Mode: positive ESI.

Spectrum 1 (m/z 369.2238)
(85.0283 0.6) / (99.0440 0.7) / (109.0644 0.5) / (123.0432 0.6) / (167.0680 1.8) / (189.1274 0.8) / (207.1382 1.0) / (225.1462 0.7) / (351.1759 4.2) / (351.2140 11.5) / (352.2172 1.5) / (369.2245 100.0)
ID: C18H34NaO6+; most likely C18H34O6 as [M+Na]+. No structure assigned. Observed at 2.8 min.
Structure candidates for C18H34O6 [M+Na]+, most likely first: Phloionic acid, O=C(O)CCCCCCCC(O)C(O)CCCCCCCC(=O)O 0.14 | 13-(2,3-dihydroxycyclopentyl)-6,7-dihydroxytridecanoic acid, O=C(O)CCCCC(O)C(O)CCCCCCC1CCC(O)C1O 0.03 | other 0.83
Assigned peaks: 85.0283: C4H5O2+ | 99.0440: C5H7O2+ | 109.0644: C7H9O+ | 123.0432: C7H7O2+ | 167.0680: C7H12NaO3+ | 189.1274: C13H17O+ | 225.1462: C11H22NaO3+ | 351.2140: C18H32NaO5+ | 369.2245: C18H34NaO6+ (precursor)

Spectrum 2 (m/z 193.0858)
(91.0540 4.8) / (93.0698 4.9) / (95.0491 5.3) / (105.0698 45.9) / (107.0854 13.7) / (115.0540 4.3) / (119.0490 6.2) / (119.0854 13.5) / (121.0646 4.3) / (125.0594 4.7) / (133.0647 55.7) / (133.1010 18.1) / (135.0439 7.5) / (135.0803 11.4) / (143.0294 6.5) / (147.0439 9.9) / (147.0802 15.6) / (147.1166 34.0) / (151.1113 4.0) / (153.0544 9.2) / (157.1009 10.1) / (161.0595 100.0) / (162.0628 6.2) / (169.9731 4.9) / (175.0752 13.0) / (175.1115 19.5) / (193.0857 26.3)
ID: Ion formula C11H13O3+; adduct and structure open. Observed at 2.8 min.
Assigned peaks: 91.0540: C7H7+ | 93.0698: C7H9+ | 95.0491: C6H7O+ | 105.0698: C8H9+ | 107.0854: C8H11+ | 115.0540: C9H7+ | 119.0490: C8H7O+ | 119.0854: C9H11+ | 121.0646: C8H9O+ | 125.0594: C7H9O2+ | 133.0647: C9H9O+ | 135.0439: C8H7O2+ | 135.0803: C9H11O+ | 147.0439: C9H7O2+ | 147.0802: C10H11O+ | 153.0544: C8H9O3+ | 161.0595: C10H9O2+ | 175.0752: C11H11O2+ | 193.0857: C11H13O3+ (precursor)

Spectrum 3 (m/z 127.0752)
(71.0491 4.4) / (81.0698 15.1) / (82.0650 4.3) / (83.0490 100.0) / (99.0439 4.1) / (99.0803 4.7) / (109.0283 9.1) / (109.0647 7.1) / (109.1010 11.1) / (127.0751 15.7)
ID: Ion formula C7H11O2+; adduct and structure open. Observed at 2.8 min.
Assigned peaks: 71.0491: C4H7O+ | 81.0698: C6H9+ | 83.0490: C5H7O+ | 99.0439: C5H7O2+ | 99.0803: C6H11O+ | 109.0647: C7H9O+ | 127.0751: C7H11O2+ (precursor)

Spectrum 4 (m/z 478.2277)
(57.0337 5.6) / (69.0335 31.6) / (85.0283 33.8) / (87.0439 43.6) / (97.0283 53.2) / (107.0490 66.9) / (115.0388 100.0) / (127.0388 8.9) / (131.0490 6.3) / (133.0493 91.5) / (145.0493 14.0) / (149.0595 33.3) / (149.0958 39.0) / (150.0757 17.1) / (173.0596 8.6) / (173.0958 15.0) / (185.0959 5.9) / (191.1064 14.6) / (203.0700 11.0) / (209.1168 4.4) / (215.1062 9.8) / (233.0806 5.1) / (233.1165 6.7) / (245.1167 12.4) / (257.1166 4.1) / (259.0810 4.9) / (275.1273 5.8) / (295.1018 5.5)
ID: [M+NH4]+ of C21H32O11; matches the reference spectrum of CC(CCc1ccc(O)cc1)OC1OC(COC2OCC(O)(CO)C2O)C(O)C(O)C1O. Regioisomers cannot be ruled out by MS2. Observed at 2.8 min.
Assigned peaks: 57.0337: C3H5O+ | 69.0335: C4H5O+ | 85.0283: C4H5O2+ | 87.0439: C4H7O2+ | 97.0283: C5H5O2+ | 107.0490: C7H7O+ | 115.0388: C5H7O3+ | 127.0388: C6H7O3+ | 131.0490: C9H7O+ | 133.0493: C5H9O4+ | 145.0493: C6H9O4+ | 149.0595: C9H9O2+ | 149.0958: C10H13O+ | 150.0757: C5H12NO4+ | 173.0596: C11H9O2+ | 173.0958: C12H13O+ | 185.0959: C13H13O+ | 191.1064: C12H15O2+ | 203.0700: C12H11O3+ | 215.1062: C14H15O2+ | 233.0806: C13H13O4+ | 233.1165: C14H17O3+ | 245.1167: C15H17O3+

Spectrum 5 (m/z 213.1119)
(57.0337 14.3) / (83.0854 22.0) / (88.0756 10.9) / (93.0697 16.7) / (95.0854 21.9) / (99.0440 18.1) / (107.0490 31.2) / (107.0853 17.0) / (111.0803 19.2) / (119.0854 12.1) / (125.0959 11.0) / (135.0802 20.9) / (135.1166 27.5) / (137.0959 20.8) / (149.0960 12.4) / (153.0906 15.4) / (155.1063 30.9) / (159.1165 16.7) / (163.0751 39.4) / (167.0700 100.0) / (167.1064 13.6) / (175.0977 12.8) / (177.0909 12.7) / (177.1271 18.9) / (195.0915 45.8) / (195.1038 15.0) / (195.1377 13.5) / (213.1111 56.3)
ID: C11H17O4+; most likely C11H16O4 as [M+H]+. No structure assigned. Observed at 2.9 min.
Structure candidates for C11H16O4 [M+H]+, most likely first: 4-(3-hydroxypropyl)-2,6-dimethoxyphenol, COc1cc(CCCO)cc(OC)c1O 0.38 | other 0.62
Assigned peaks: 57.0337: C3H5O+ | 83.0854: C6H11+ | 93.0697: C7H9+ | 95.0854: C7H11+ | 99.0440: C5H7O2+ | 107.0490: C7H7O+ | 107.0853: C8H11+ | 111.0803: C7H11O+ | 119.0854: C9H11+ | 125.0959: C8H13O+ | 135.0802: C9H11O+ | 135.1166: C10H15+ | 137.0959: C9H13O+ | 149.0960: C10H13O+ | 153.0906: C9H13O2+ | 155.1063: C9H15O2+ | 163.0751: C10H11O2+ | 167.0700: C9H11O3+ | 167.1064: C10H15O2+ | 177.0909: C11H13O2+ | 213.1111: C11H17O4+ (precursor)

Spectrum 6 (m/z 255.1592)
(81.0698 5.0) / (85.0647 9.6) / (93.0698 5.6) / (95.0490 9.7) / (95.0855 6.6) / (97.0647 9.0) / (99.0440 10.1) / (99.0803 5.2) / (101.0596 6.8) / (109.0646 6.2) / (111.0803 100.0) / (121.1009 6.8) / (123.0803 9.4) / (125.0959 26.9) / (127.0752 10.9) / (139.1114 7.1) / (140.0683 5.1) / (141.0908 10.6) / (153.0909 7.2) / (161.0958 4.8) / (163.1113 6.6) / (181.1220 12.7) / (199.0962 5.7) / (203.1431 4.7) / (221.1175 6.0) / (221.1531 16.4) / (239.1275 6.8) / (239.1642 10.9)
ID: Ion formula C14H23O4+; adduct and structure open. This ion alone may not settle the call. Observed at 2.8 min.
Assigned peaks: 81.0698: C6H9+ | 85.0647: C5H9O+ | 93.0698: C7H9+ | 95.0490: C6H7O+ | 95.0855: C7H11+ | 97.0647: C6H9O+ | 99.0440: C5H7O2+ | 99.0803: C6H11O+ | 101.0596: C5H9O2+ | 109.0646: C7H9O+ | 111.0803: C7H11O+ | 121.1009: C9H13+ | 123.0803: C8H11O+ | 125.0959: C8H13O+ | 127.0752: C7H11O2+ | 139.1114: C9H15O+ | 141.0908: C8H13O2+ | 153.0909: C9H13O2+ | 161.0958: C11H13O+ | 163.1113: C11H15O+ | 181.1220: C11H17O2+ | 199.0962: C10H15O4+ | 221.1175: C13H17O3+ | 239.1275: C13H19O4+

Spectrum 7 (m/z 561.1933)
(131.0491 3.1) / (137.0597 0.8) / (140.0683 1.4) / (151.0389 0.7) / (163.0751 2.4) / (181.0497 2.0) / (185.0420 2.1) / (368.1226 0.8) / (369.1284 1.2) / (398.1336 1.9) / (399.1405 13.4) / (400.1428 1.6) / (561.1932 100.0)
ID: C26H34NaO12+; most likely C26H34O12 as [M+Na]+. No structure assigned. Observed at 2.8 min.
Assigned peaks: 131.0491: C9H7O+ | 137.0597: C8H9O2+ | 151.0389: C8H7O3+ | 163.0751: C10H11O2+ | 181.0497: C9H9O4+ | 185.0420: C6H10NaO5+ | 398.1336: C20H23NaO7+• | 399.1405: C20H24NaO7+ | 561.1932: C26H34NaO12+ (precursor)

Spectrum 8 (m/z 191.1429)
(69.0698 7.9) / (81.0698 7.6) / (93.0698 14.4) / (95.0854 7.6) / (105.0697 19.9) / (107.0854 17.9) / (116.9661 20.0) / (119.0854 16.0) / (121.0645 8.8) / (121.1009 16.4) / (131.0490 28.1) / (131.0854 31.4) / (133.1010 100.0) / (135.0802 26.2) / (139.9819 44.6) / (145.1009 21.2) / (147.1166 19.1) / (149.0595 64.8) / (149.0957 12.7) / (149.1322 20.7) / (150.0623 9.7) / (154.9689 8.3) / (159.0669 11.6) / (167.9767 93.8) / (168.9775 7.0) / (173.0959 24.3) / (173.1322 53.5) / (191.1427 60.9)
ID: Ion formula C13H19O+; adduct and structure open. Observed at 2.9 min.
Assigned peaks: 69.0698: C5H9+ | 81.0698: C6H9+ | 93.0698: C7H9+ | 95.0854: C7H11+ | 105.0697: C8H9+ | 107.0854: C8H11+ | 119.0854: C9H11+ | 121.0645: C8H9O+ | 121.1009: C9H13+ | 131.0854: C10H11+ | 133.1010: C10H13+ | 135.0802: C9H11O+ | 145.1009: C11H13+ | 147.1166: C11H15+ | 149.0957: C10H13O+ | 149.1322: C11H17+ | 173.1322: C13H17+ | 191.1427: C13H19O+ (precursor)

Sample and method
Source given for the study: built environment
Instrument: Q Exactive
Method: C18 positive ESI Q Exactive Plus
Extract: 50% ethanol
Study: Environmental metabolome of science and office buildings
